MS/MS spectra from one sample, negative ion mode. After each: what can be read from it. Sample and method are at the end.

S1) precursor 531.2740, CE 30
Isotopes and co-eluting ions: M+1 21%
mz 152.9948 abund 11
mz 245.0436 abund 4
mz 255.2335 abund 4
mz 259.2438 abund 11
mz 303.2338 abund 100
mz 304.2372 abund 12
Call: Level 3: LPG 20:4 | C26H45O9P | [M-H]-. Double-bond position and branching are not determined. RT = 786 s.
Peak formulas, by exact mass: 152.9948 C3H6O5P-

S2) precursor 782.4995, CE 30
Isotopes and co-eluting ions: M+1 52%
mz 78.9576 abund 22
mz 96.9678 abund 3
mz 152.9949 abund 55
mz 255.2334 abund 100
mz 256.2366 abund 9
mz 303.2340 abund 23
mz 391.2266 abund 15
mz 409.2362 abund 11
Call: Ion C42H73NO10P-, likely [M-H]- of C42H74NO10P; structure open. Class: Glycerophospholipids. Confidence 0.98. RT = 791 s.
Peak formulas, by exact mass: 78.9576 O3P- | 152.9949 C3H6O5P- | 255.2334 C16H31O2-

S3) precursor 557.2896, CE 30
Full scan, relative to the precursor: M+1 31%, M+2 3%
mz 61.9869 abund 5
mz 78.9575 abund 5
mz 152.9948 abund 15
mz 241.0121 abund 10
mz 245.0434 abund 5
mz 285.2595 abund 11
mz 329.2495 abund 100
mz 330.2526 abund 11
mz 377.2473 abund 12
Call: LPG 22:5, C28H47O9P, [M-H]-; lysophosphatidylglycerol by its class-specific fragments. Double-bond position and branching are not determined. RT = 796 s.
Peak formulas, by exact mass: 78.9575 O3P- | 152.9948 C3H6O5P-

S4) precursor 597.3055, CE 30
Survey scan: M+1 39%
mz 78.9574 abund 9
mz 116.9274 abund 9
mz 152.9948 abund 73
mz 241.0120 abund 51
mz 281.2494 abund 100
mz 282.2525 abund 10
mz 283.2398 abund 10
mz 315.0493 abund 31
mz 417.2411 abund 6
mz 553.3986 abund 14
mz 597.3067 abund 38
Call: LPI 18:1, C27H51O12P, [M-H]-; lysophosphatidylinositol by its class-specific fragments. RT = 796 s.
Peak formulas, by exact mass: 78.9574 O3P- | 152.9948 C3H6O5P- | 283.2398 C21H31- | 417.2411 C21H38O6P-

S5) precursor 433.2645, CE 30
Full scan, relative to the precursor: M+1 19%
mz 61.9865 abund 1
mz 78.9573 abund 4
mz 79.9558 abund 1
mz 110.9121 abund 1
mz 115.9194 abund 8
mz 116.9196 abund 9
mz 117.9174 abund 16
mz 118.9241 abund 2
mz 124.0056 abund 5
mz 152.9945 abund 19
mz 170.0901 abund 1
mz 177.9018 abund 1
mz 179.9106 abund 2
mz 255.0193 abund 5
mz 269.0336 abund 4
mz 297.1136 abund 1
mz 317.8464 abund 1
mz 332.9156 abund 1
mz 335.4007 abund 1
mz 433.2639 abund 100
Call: Not annotated. RT = 801 s

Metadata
Source: Mus musculus
MS platform: Thermo Q Exactive Orbitrap
Run details: time: day 21 after surgery; strain: C57BL/6; treatment: unilateral ischemia-reperfusion (UIR); method: negative mode; material: kidney; chromatography: Reversed phase; ACQUITY UPLC® HSS T3 column
Title: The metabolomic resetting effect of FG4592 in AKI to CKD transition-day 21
